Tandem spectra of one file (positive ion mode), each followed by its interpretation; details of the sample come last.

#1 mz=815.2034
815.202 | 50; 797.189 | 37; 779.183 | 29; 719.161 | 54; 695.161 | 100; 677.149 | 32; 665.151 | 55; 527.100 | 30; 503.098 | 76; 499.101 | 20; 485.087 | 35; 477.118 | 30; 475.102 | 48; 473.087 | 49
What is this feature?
Ion C38H39O20+, likely [M+H]+ of C38H38O20; structure open. It comes off at 4.4 min.
Assigned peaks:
  m/z 815.202 C38H39O20+ (precursor)
  m/z 779.183 C38H35O18+
  m/z 719.161 C36H31O16+
  m/z 695.161 C34H31O16+
  m/z 677.149 C34H29O15+
  m/z 665.151 C33H29O15+
  m/z 527.100 C29H19O10+
  m/z 503.098 C27H19O10+
  m/z 499.101 C28H19O9+
  m/z 485.087 C27H17O9+
  m/z 477.118 C26H21O9+
  m/z 475.102 C26H19O9+
  m/z 473.087 C26H17O9+

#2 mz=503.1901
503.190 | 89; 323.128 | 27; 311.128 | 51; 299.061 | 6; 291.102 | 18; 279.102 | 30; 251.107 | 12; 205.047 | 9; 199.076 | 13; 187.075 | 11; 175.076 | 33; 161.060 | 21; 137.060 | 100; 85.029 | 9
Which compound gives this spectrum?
Composition C26H31O10+; not identified further. It comes off at 4.3 min.
Assigned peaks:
  m/z 503.190 C26H31O10+ (precursor)
  m/z 323.128 C20H19O4+
  m/z 311.128 C19H19O4+
  m/z 291.102 C19H15O3+
  m/z 279.102 C18H15O3+
  m/z 251.107 C17H15O2+
  m/z 199.076 C13H11O2+
  m/z 187.075 C12H11O2+
  m/z 175.076 C11H11O2+
  m/z 161.060 C10H9O2+
  m/z 137.060 C8H9O2+
  m/z 85.029 C4H5O2+

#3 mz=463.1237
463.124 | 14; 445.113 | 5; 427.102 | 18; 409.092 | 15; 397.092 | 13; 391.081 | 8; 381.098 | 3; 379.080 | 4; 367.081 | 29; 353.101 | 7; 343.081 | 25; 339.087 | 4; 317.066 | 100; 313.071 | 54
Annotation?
Composition C22H23O11+; not identified further. It comes off at 4.3 min.
Assigned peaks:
  m/z 463.124 C22H23O11+ (precursor)
  m/z 445.113 C22H21O10+
  m/z 427.102 C22H19O9+
  m/z 409.092 C22H17O8+
  m/z 397.092 C21H17O8+
  m/z 391.081 C22H15O7+
  m/z 367.081 C20H15O7+
  m/z 353.101 C20H17O6+
  m/z 343.081 C18H15O7+
  m/z 317.066 C16H13O7+
  m/z 313.071 C17H13O6+

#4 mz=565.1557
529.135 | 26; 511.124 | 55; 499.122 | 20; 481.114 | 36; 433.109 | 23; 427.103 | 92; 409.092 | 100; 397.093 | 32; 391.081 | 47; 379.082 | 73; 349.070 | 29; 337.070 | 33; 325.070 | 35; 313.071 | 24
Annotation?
Isoschaftoside, C26H28O14, [M+H]+, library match (level 2). SMILES O=c1cc(-c2ccc(O)cc2)oc2c(C3OC(CO)C(O)C(O)C3O)c(O)c(C3OCC(O)C(O)C3O)c(O)c12 The spectrum does not separate it from Schaftoside (O=c1cc(-c2ccc(O)cc2)oc2c(C3OCC(O)C(O)C3O)c(O)c(C3OC(CO)C(O)C(O)C3O)c(O)c12). It comes off at 4.3 min.
Assigned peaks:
  m/z 529.135 C26H25O12+
  m/z 511.124 C26H23O11+
  m/z 481.114 C25H21O10+
  m/z 427.103 C22H19O9+
  m/z 397.093 C21H17O8+
  m/z 337.070 C19H13O6+
  m/z 325.070 C18H13O6+

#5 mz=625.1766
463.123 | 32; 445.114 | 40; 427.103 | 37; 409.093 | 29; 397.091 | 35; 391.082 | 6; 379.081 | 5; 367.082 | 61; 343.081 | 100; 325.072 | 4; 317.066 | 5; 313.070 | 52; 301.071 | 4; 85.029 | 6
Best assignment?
Composition C28H33O16+; not identified further. It comes off at 4.3 min.
Assigned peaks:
  m/z 463.123 C22H23O11+
  m/z 445.114 C22H21O10+
  m/z 427.103 C22H19O9+
  m/z 397.091 C21H17O8+
  m/z 367.082 C20H15O7+
  m/z 343.081 C18H15O7+
  m/z 317.066 C16H13O7+
  m/z 313.070 C17H13O6+
  m/z 301.071 C16H13O6+
  m/z 85.029 C4H5O2+

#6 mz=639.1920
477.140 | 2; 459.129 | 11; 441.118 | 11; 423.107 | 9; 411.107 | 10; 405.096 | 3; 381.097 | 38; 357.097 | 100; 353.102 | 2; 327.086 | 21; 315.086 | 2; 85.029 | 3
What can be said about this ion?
Ion C29H35O16+, likely [M+H]+ of C29H34O16; structure open. It comes off at 4.3 min.
Assigned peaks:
  m/z 459.129 C23H23O10+
  m/z 441.118 C23H21O9+
  m/z 411.107 C22H19O8+
  m/z 381.097 C21H17O7+
  m/z 357.097 C19H17O7+
  m/z 327.086 C18H15O6+

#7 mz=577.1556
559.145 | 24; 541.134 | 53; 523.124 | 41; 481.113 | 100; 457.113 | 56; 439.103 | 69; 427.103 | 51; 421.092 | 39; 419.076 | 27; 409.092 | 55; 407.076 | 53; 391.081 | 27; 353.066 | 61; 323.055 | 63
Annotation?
Composition C27H29O14+; not identified further. It comes off at 4.2 min.
Ranked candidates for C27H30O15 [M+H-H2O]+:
  Vicenin 2, O=c1cc(-c2ccc(O)cc2)oc2c(C3OC(CO)C(O)C(O)C3O)c(O)c(C3OC(CO)C(O)C(O)C3O)c(O)c12, p=0.20
  O=c1c(-c2ccc(O)cc2)coc2c(C3OC(CO)C(O)C(O)C3O)c(O)c(C3OC(CO)C(O)C(O)C3O)c(O)c12, p=0.06
  something else, p=0.74
Assigned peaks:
  m/z 559.145 C27H27O13+
  m/z 541.134 C27H25O12+
  m/z 523.124 C27H23O11+
  m/z 481.113 C25H21O10+
  m/z 457.113 C23H21O10+
  m/z 439.103 C23H19O9+
  m/z 427.103 C22H19O9+
  m/z 409.092 C22H17O8+
  m/z 353.066 C19H13O7+
  m/z 323.055 C18H11O6+

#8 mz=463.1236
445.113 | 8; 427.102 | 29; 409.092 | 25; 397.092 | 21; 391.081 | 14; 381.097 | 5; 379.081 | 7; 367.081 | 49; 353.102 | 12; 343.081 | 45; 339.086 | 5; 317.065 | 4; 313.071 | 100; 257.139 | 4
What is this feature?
Composition C22H23O11+; not identified further. It comes off at 4.2 min.
Assigned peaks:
  m/z 445.113 C22H21O10+
  m/z 427.102 C22H19O9+
  m/z 409.092 C22H17O8+
  m/z 397.092 C21H17O8+
  m/z 391.081 C22H15O7+
  m/z 381.097 C21H17O7+
  m/z 379.081 C21H15O7+
  m/z 367.081 C20H15O7+
  m/z 353.102 C20H17O6+
  m/z 343.081 C18H15O7+
  m/z 339.086 C19H15O6+
  m/z 317.065 C16H13O7+
  m/z 313.071 C17H13O6+

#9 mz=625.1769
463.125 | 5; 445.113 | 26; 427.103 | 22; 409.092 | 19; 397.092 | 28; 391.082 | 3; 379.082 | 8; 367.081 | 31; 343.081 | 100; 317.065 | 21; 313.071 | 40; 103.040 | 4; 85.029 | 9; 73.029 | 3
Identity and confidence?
Composition C28H33O16+; not identified further. It comes off at 4.4 min.
Assigned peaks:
  m/z 463.125 C22H23O11+
  m/z 445.113 C22H21O10+
  m/z 427.103 C22H19O9+
  m/z 397.092 C21H17O8+
  m/z 367.081 C20H15O7+
  m/z 343.081 C18H15O7+
  m/z 317.065 C16H13O7+
  m/z 313.071 C17H13O6+
  m/z 103.040 C4H7O3+
  m/z 85.029 C4H5O2+

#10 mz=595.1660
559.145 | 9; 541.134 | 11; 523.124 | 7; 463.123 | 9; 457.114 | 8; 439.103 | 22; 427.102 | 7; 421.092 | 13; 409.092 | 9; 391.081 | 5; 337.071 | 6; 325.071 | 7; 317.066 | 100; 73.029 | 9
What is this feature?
Composition C27H31O15+; not identified further. It comes off at 4.3 min.
Assigned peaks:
  m/z 559.145 C27H27O13+
  m/z 541.134 C27H25O12+
  m/z 523.124 C27H23O11+
  m/z 463.123 C22H23O11+
  m/z 457.114 C23H21O10+
  m/z 427.102 C22H19O9+
  m/z 337.071 C19H13O6+
  m/z 325.071 C18H13O6+
  m/z 317.066 C16H13O7+
  m/z 73.029 C3H5O2+

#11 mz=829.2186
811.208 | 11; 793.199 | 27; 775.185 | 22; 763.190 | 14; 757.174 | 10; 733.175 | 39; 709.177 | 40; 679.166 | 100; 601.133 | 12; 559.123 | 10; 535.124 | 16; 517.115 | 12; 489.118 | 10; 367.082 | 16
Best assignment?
Ion C39H41O20+, likely [M+H]+ of C39H40O20; structure open. It comes off at 4.4 min.
Assigned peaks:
  m/z 811.208 C39H39O19+
  m/z 793.199 C39H37O18+
  m/z 763.190 C38H35O17+
  m/z 733.175 C37H33O16+
  m/z 709.177 C35H33O16+
  m/z 679.166 C34H31O15+
  m/z 601.133 C32H25O12+
  m/z 559.123 C30H23O11+
  m/z 535.124 C28H23O11+
  m/z 517.115 C28H21O10+
  m/z 489.118 C27H21O9+
  m/z 367.082 C20H15O7+

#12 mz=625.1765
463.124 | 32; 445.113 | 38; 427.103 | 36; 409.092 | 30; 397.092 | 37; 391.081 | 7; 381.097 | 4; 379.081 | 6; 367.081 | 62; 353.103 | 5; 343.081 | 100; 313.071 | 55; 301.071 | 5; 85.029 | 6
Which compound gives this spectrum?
Composition C28H33O16+; not identified further. Class: Flavonoids. It comes off at 4.2 min.
Assigned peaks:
  m/z 463.124 C22H23O11+
  m/z 445.113 C22H21O10+
  m/z 427.103 C22H19O9+
  m/z 397.092 C21H17O8+
  m/z 367.081 C20H15O7+
  m/z 353.103 C20H17O6+
  m/z 343.081 C18H15O7+
  m/z 313.071 C17H13O6+
  m/z 301.071 C16H13O6+
  m/z 85.029 C4H5O2+

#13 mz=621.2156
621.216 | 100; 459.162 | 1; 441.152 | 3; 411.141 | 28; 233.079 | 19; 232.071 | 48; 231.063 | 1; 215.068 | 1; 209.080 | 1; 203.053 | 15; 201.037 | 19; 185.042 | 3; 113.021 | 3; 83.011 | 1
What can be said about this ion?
Ion C28H38NaO14+, likely [M+Na]+ of C28H38O14; structure open. It comes off at 4.4 min.
Ranked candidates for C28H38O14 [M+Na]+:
  COc1cc(C(OC2OC(CO)C(O)C(O)C2O)C(CO)Oc2c(OC)cc(C=CCO)cc2OC)cc(OC)c1O, p=0.49
  COc1cc(C(O)C(COC2OC(CO)C(O)C(O)C2O)Oc2c(OC)cc(CC=CO)cc2OC)cc(OC)c1O, p=0.10
  COc1cc(C(O)C(COC2C(O)OC(CO)C(O)C2O)Oc2c(OC)cc(C=CCO)cc2OC)cc(OC)c1O, p=0.04
  something else, p=0.37
Assigned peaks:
  m/z 621.216 C28H38NaO14+ (precursor)
  m/z 441.152 C22H26NaO8+
  m/z 411.141 C21H24NaO7+
  m/z 233.079 C11H14NaO4+
  m/z 232.071 C11H13NaO4+•
  m/z 203.053 C6H12NaO6+
  m/z 201.037 C6H10NaO6+
  m/z 185.042 C6H10NaO5+
  m/z 113.021 C3H6NaO3+

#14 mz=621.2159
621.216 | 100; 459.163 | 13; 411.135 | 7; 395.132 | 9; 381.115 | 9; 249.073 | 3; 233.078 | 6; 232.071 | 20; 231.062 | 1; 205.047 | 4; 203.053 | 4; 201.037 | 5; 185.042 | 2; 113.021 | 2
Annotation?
Ion C28H38NaO14+, likely [M+Na]+ of C28H38O14; structure open. It comes off at 4.3 min.
Ranked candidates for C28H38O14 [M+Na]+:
  COc1cc(C=CCO)cc(OC)c1OC(CO)C(O)c1cc(OC)c(OC2OC(CO)C(O)C(O)C2O)c(OC)c1, p=0.44
  COc1cc(C(O)C(COC2OC(CO)C(O)C(O)C2O)Oc2c(OC)cc(CC=CO)cc2OC)cc(OC)c1O, p=0.04
  COc1cc(OC(CO)C(O)c2cc(OC)c(OC3OC(CO)C(O)C(O)C3O)c(OC)c2)c(OC)cc1C=CCO, p=0.04
  something else, p=0.48
Assigned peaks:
  m/z 621.216 C28H38NaO14+ (precursor)
  m/z 459.163 C22H28NaO9+
  m/z 395.132 C17H24NaO9+
  m/z 381.115 C16H22NaO9+
  m/z 249.073 C11H14NaO5+
  m/z 233.078 C11H14NaO4+
  m/z 232.071 C11H13NaO4+•
  m/z 231.062 C11H12NaO4+
  m/z 205.047 C9H10NaO4+
  m/z 203.053 C6H12NaO6+
  m/z 201.037 C6H10NaO6+
  m/z 185.042 C6H10NaO5+
  m/z 113.021 C3H6NaO3+

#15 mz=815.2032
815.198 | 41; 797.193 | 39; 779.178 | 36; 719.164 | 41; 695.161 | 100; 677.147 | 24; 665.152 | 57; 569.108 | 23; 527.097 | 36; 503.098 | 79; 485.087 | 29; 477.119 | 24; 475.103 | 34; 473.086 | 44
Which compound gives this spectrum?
Ion C38H39O20+, likely [M+H]+ of C38H38O20; structure open. It comes off at 4.4 min.
Assigned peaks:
  m/z 815.198 C38H39O20+ (precursor)
  m/z 797.193 C38H37O19+
  m/z 695.161 C34H31O16+
  m/z 665.152 C33H29O15+
  m/z 527.097 C29H19O10+
  m/z 503.098 C27H19O10+
  m/z 485.087 C27H17O9+
  m/z 477.119 C26H21O9+
  m/z 475.103 C26H19O9+
  m/z 473.086 C26H17O9+

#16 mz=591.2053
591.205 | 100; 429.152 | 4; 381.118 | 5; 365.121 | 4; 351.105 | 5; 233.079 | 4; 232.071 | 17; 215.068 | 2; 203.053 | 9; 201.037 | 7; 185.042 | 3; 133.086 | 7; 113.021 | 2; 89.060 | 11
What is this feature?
Ion C27H36NaO13+, likely [M+Na]+ of C27H36O13; structure open. It comes off at 4.3 min.
Ranked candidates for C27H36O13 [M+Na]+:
  Citrusin B, COc1cc(C(O)C(CO)Oc2c(OC)cc(C=CCO)cc2OC)ccc1OC1OC(CO)C(O)C(O)C1O, p=0.17
  COc1cc(C(O)C(COC2OC(CO)C(O)C(O)C2O)Oc2c(OC)cc(CC=CO)cc2OC)ccc1O, p=0.14
  Guaiacylglycerol beta-sinapyl ether 7-O-glucoside, COc1cc(C(OC2OC(CO)C(O)C(O)C2O)C(CO)Oc2c(OC)cc(C=CCO)cc2OC)ccc1O, p=0.12
  something else, p=0.57
Assigned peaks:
  m/z 591.205 C27H36NaO13+ (precursor)
  m/z 429.152 C21H26NaO8+
  m/z 365.121 C16H22NaO8+
  m/z 351.105 C15H20NaO8+
  m/z 233.079 C11H14NaO4+
  m/z 232.071 C11H13NaO4+•
  m/z 215.068 C11H12NaO3+
  m/z 203.053 C6H12NaO6+
  m/z 201.037 C6H10NaO6+
  m/z 185.042 C6H10NaO5+
  m/z 133.086 C6H13O3+
  m/z 113.021 C3H6NaO3+
  m/z 89.060 C4H9O2+

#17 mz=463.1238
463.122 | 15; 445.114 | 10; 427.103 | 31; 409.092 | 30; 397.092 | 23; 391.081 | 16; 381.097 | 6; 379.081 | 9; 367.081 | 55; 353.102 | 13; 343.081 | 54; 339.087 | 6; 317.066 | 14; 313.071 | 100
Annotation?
Composition C22H23O11+; not identified further. It comes off at 4.3 min.
Assigned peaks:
  m/z 463.122 C22H23O11+ (precursor)
  m/z 445.114 C22H21O10+
  m/z 427.103 C22H19O9+
  m/z 409.092 C22H17O8+
  m/z 397.092 C21H17O8+
  m/z 391.081 C22H15O7+
  m/z 381.097 C21H17O7+
  m/z 379.081 C21H15O7+
  m/z 367.081 C20H15O7+
  m/z 353.102 C20H17O6+
  m/z 343.081 C18H15O7+
  m/z 339.087 C19H15O6+
  m/z 317.066 C16H13O7+
  m/z 313.071 C17H13O6+

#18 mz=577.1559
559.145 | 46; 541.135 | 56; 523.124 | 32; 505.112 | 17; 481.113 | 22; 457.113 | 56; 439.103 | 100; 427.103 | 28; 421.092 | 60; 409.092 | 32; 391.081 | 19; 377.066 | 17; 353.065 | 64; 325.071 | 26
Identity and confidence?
Composition C27H29O14+; not identified further. It comes off at 4.3 min.
Ranked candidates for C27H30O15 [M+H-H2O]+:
  Vicenin 2, O=c1cc(-c2ccc(O)cc2)oc2c(C3OC(CO)C(O)C(O)C3O)c(O)c(C3OC(CO)C(O)C(O)C3O)c(O)c12, p=0.20
  O=c1c(-c2ccc(O)cc2)coc2c(C3OC(CO)C(O)C(O)C3O)c(O)c(C3OC(CO)C(O)C(O)C3O)c(O)c12, p=0.06
  something else, p=0.74
Assigned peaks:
  m/z 559.145 C27H27O13+
  m/z 541.135 C27H25O12+
  m/z 523.124 C27H23O11+
  m/z 505.112 C27H21O10+
  m/z 481.113 C25H21O10+
  m/z 457.113 C23H21O10+
  m/z 439.103 C23H19O9+
  m/z 427.103 C22H19O9+
  m/z 409.092 C22H17O8+
  m/z 353.065 C19H13O7+
  m/z 325.071 C18H13O6+

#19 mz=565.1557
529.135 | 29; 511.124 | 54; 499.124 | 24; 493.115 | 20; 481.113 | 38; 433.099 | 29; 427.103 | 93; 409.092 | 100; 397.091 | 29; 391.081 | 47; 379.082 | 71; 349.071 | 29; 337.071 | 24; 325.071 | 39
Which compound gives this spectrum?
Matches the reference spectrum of Isoschaftoside. Formula C26H28O14, ion [M+H]+, structure O=c1cc(-c2ccc(O)cc2)oc2c(C3OC(CO)C(O)C(O)C3O)c(O)c(C3OCC(O)C(O)C3O)c(O)c12. Alternative with the same formula: Schaftoside (O=c1cc(-c2ccc(O)cc2)oc2c(C3OCC(O)C(O)C3O)c(O)c(C3OC(CO)C(O)C(O)C3O)c(O)c12). It comes off at 4.3 min.
Assigned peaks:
  m/z 529.135 C26H25O12+
  m/z 511.124 C26H23O11+
  m/z 499.124 C25H23O11+
  m/z 493.115 C26H21O10+
  m/z 481.113 C25H21O10+
  m/z 433.099 C17H21O13+
  m/z 427.103 C22H19O9+
  m/z 397.091 C21H17O8+
  m/z 337.071 C19H13O6+
  m/z 325.071 C18H13O6+

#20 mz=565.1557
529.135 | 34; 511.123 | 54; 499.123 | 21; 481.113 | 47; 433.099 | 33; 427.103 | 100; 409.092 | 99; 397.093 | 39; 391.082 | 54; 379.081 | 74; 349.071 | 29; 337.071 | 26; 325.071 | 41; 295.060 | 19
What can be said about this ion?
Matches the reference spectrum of Isoschaftoside. Formula C26H28O14, ion [M+H]+, structure O=c1cc(-c2ccc(O)cc2)oc2c(C3OC(CO)C(O)C(O)C3O)c(O)c(C3OCC(O)C(O)C3O)c(O)c12. Could also be Schaftoside (O=c1cc(-c2ccc(O)cc2)oc2c(C3OCC(O)C(O)C3O)c(O)c(C3OC(CO)C(O)C(O)C3O)c(O)c12). It comes off at 4.3 min.
Assigned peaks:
  m/z 529.135 C26H25O12+
  m/z 511.123 C26H23O11+
  m/z 499.123 C25H23O11+
  m/z 481.113 C25H21O10+
  m/z 427.103 C22H19O9+
  m/z 397.093 C21H17O8+
  m/z 337.071 C19H13O6+
  m/z 325.071 C18H13O6+
  m/z 295.060 C17H11O5+

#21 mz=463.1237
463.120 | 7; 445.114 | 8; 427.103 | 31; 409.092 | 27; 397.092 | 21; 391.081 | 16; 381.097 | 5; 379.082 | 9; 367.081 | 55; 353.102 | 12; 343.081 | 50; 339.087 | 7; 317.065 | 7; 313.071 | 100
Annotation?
Composition C22H23O11+; not identified further. It comes off at 4.2 min.
Assigned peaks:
  m/z 463.120 C22H23O11+ (precursor)
  m/z 445.114 C22H21O10+
  m/z 427.103 C22H19O9+
  m/z 409.092 C22H17O8+
  m/z 397.092 C21H17O8+
  m/z 391.081 C22H15O7+
  m/z 381.097 C21H17O7+
  m/z 379.082 C21H15O7+
  m/z 367.081 C20H15O7+
  m/z 353.102 C20H17O6+
  m/z 343.081 C18H15O7+
  m/z 339.087 C19H15O6+
  m/z 317.065 C16H13O7+
  m/z 313.071 C17H13O6+

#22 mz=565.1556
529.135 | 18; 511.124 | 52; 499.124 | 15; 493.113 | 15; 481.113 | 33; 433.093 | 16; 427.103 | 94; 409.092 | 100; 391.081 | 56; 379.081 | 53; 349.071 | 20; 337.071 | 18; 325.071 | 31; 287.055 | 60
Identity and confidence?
Level 2: Isoschaftoside | C26H28O14 | [M+H]+ | O=c1cc(-c2ccc(O)cc2)oc2c(C3OC(CO)C(O)C(O)C3O)c(O)c(C3OCC(O)C(O)C3O)c(O)c12 The isomer Schaftoside (O=c1cc(-c2ccc(O)cc2)oc2c(C3OCC(O)C(O)C3O)c(O)c(C3OC(CO)C(O)C(O)C3O)c(O)c12) fits about as well. It comes off at 4.2 min.
Assigned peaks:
  m/z 529.135 C26H25O12+
  m/z 511.124 C26H23O11+
  m/z 499.124 C25H23O11+
  m/z 493.113 C26H21O10+
  m/z 481.113 C25H21O10+
  m/z 433.093 C24H17O8+
  m/z 427.103 C22H19O9+
  m/z 337.071 C19H13O6+
  m/z 325.071 C18H13O6+

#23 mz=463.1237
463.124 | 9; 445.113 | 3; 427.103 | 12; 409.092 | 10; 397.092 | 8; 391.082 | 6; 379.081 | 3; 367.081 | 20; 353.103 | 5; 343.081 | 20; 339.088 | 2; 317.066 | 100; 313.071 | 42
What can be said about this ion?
Composition C22H23O11+; not identified further. It comes off at 4.3 min.
Assigned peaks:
  m/z 463.124 C22H23O11+ (precursor)
  m/z 427.103 C22H19O9+
  m/z 409.092 C22H17O8+
  m/z 397.092 C21H17O8+
  m/z 391.082 C22H15O7+
  m/z 367.081 C20H15O7+
  m/z 353.103 C20H17O6+
  m/z 343.081 C18H15O7+
  m/z 317.066 C16H13O7+
  m/z 313.071 C17H13O6+

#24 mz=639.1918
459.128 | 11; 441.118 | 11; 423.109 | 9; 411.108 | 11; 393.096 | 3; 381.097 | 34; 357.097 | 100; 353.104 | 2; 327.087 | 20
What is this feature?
Ion C29H35O16+, likely [M+H]+ of C29H34O16; structure open. Class: Flavonoids. It comes off at 4.4 min.
Assigned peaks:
  m/z 459.128 C23H23O10+
  m/z 441.118 C23H21O9+
  m/z 411.108 C22H19O8+
  m/z 381.097 C21H17O7+
  m/z 357.097 C19H17O7+
  m/z 327.087 C18H15O6+

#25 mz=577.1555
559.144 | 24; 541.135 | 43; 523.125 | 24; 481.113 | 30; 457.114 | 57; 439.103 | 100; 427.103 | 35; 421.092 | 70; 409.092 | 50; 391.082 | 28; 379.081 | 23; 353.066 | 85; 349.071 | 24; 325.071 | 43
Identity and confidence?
Composition C27H29O14+; not identified further. It comes off at 4.2 min.
Ranked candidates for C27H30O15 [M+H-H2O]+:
  Vicenin 2, O=c1cc(-c2ccc(O)cc2)oc2c(C3OC(CO)C(O)C(O)C3O)c(O)c(C3OC(CO)C(O)C(O)C3O)c(O)c12, p=0.20
  O=c1c(-c2ccc(O)cc2)coc2c(C3OC(CO)C(O)C(O)C3O)c(O)c(C3OC(CO)C(O)C(O)C3O)c(O)c12, p=0.06
  something else, p=0.74
Assigned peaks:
  m/z 559.144 C27H27O13+
  m/z 541.135 C27H25O12+
  m/z 523.125 C27H23O11+
  m/z 481.113 C25H21O10+
  m/z 457.114 C23H21O10+
  m/z 439.103 C23H19O9+
  m/z 427.103 C22H19O9+
  m/z 409.092 C22H17O8+
  m/z 379.081 C21H15O7+
  m/z 353.066 C19H13O7+
  m/z 349.071 C20H13O6+
  m/z 325.071 C18H13O6+

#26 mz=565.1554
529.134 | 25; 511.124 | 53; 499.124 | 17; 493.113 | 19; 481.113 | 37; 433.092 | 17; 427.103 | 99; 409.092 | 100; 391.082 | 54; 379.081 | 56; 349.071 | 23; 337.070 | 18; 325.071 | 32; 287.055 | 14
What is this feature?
Isoschaftoside, C26H28O14, [M+H]+, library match (level 2). SMILES O=c1cc(-c2ccc(O)cc2)oc2c(C3OC(CO)C(O)C(O)C3O)c(O)c(C3OCC(O)C(O)C3O)c(O)c12 The isomer Schaftoside (O=c1cc(-c2ccc(O)cc2)oc2c(C3OCC(O)C(O)C3O)c(O)c(C3OC(CO)C(O)C(O)C3O)c(O)c12) fits about as well. It comes off at 4.2 min.
Assigned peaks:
  m/z 529.134 C26H25O12+
  m/z 511.124 C26H23O11+
  m/z 499.124 C25H23O11+
  m/z 493.113 C26H21O10+
  m/z 481.113 C25H21O10+
  m/z 433.092 C24H17O8+
  m/z 427.103 C22H19O9+
  m/z 337.070 C19H13O6+
  m/z 325.071 C18H13O6+

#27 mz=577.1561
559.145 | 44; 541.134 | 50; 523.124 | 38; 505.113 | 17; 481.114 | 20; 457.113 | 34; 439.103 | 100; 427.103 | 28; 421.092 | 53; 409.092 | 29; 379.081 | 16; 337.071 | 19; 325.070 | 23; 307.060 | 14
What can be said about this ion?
Composition C27H29O14+; not identified further. It comes off at 4.3 min.
Assigned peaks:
  m/z 559.145 C27H27O13+
  m/z 541.134 C27H25O12+
  m/z 523.124 C27H23O11+
  m/z 505.113 C27H21O10+
  m/z 481.114 C25H21O10+
  m/z 457.113 C23H21O10+
  m/z 439.103 C23H19O9+
  m/z 427.103 C22H19O9+
  m/z 409.092 C22H17O8+
  m/z 379.081 C21H15O7+
  m/z 337.071 C19H13O6+
  m/z 325.070 C18H13O6+
  m/z 307.060 C18H11O5+

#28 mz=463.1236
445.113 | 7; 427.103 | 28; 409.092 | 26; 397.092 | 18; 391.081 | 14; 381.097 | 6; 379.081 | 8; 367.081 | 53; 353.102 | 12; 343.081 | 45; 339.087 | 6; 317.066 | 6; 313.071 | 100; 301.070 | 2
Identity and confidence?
Composition C22H23O11+; not identified further. It comes off at 4.2 min.
Assigned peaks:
  m/z 445.113 C22H21O10+
  m/z 427.103 C22H19O9+
  m/z 409.092 C22H17O8+
  m/z 397.092 C21H17O8+
  m/z 391.081 C22H15O7+
  m/z 381.097 C21H17O7+
  m/z 379.081 C21H15O7+
  m/z 367.081 C20H15O7+
  m/z 353.102 C20H17O6+
  m/z 343.081 C18H15O7+
  m/z 339.087 C19H15O6+
  m/z 317.066 C16H13O7+
  m/z 313.071 C17H13O6+

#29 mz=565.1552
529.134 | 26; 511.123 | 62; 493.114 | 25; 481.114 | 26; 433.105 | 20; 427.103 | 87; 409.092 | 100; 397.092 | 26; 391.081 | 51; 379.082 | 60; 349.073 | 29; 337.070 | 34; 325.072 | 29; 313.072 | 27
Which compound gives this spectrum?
Neutral formula C26H28O14 ([M+H]+); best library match Isoschaftoside, SMILES O=c1cc(-c2ccc(O)cc2)oc2c(C3OC(CO)C(O)C(O)C3O)c(O)c(C3OCC(O)C(O)C3O)c(O)c12. The spectrum does not separate it from Schaftoside (O=c1cc(-c2ccc(O)cc2)oc2c(C3OCC(O)C(O)C3O)c(O)c(C3OC(CO)C(O)C(O)C3O)c(O)c12). It comes off at 4.3 min.
Assigned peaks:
  m/z 529.134 C26H25O12+
  m/z 511.123 C26H23O11+
  m/z 493.114 C26H21O10+
  m/z 481.114 C25H21O10+
  m/z 427.103 C22H19O9+
  m/z 397.092 C21H17O8+
  m/z 337.070 C19H13O6+
  m/z 325.072 C18H13O6+

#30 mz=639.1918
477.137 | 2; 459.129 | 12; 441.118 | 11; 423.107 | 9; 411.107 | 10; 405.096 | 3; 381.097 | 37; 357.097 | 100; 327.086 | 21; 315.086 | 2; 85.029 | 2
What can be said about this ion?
Ion C29H35O16+, likely [M+H]+ of C29H34O16; structure open. It comes off at 4.3 min.
Assigned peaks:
  m/z 459.129 C23H23O10+
  m/z 441.118 C23H21O9+
  m/z 411.107 C22H19O8+
  m/z 381.097 C21H17O7+
  m/z 357.097 C19H17O7+
  m/z 327.086 C18H15O6+

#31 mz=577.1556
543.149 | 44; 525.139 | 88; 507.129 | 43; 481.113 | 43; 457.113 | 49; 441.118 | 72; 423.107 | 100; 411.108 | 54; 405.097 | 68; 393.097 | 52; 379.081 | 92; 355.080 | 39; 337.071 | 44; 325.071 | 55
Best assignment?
Ion C27H29O14+, likely [M+H]+ of C27H28O14; structure open. It comes off at 4.3 min.
Assigned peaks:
  m/z 481.113 C25H21O10+
  m/z 457.113 C23H21O10+
  m/z 441.118 C23H21O9+
  m/z 423.107 C23H19O8+
  m/z 411.108 C22H19O8+
  m/z 393.097 C22H17O7+
  m/z 379.081 C21H15O7+
  m/z 355.080 C19H15O7+
  m/z 337.071 C19H13O6+
  m/z 325.071 C18H13O6+

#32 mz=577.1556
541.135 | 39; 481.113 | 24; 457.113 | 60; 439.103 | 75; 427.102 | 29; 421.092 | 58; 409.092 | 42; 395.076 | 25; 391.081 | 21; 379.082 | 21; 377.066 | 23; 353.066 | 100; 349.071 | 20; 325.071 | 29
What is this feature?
Composition C27H29O14+; not identified further. It comes off at 4.3 min.
Ranked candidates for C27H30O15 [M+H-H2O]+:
  Vicenin 2, O=c1cc(-c2ccc(O)cc2)oc2c(C3OC(CO)C(O)C(O)C3O)c(O)c(C3OC(CO)C(O)C(O)C3O)c(O)c12, p=0.20
  O=c1c(-c2ccc(O)cc2)coc2c(C3OC(CO)C(O)C(O)C3O)c(O)c(C3OC(CO)C(O)C(O)C3O)c(O)c12, p=0.06
  something else, p=0.74
Assigned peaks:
  m/z 541.135 C27H25O12+
  m/z 481.113 C25H21O10+
  m/z 457.113 C23H21O10+
  m/z 439.103 C23H19O9+
  m/z 427.102 C22H19O9+
  m/z 409.092 C22H17O8+
  m/z 395.076 C21H15O8+
  m/z 379.082 C21H15O7+
  m/z 353.066 C19H13O7+
  m/z 349.071 C20H13O6+
  m/z 325.071 C18H13O6+

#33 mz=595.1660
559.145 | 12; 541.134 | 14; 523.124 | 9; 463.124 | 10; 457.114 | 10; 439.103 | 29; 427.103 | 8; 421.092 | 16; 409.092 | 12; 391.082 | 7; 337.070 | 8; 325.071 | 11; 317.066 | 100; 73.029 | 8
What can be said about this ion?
Composition C27H31O15+; not identified further. It comes off at 4.3 min.
Assigned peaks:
  m/z 559.145 C27H27O13+
  m/z 541.134 C27H25O12+
  m/z 523.124 C27H23O11+
  m/z 463.124 C22H23O11+
  m/z 457.114 C23H21O10+
  m/z 427.103 C22H19O9+
  m/z 337.070 C19H13O6+
  m/z 325.071 C18H13O6+
  m/z 317.066 C16H13O7+
  m/z 73.029 C3H5O2+

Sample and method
Organism or sample type: Ratibida pinnata
Mass spectrometer: Orbitrap Fusion
Study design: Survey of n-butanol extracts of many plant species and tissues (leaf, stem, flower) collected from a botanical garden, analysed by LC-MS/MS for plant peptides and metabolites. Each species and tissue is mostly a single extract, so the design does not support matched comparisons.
Setting: botanical garden, adult live plants
Material: stem
Dataset: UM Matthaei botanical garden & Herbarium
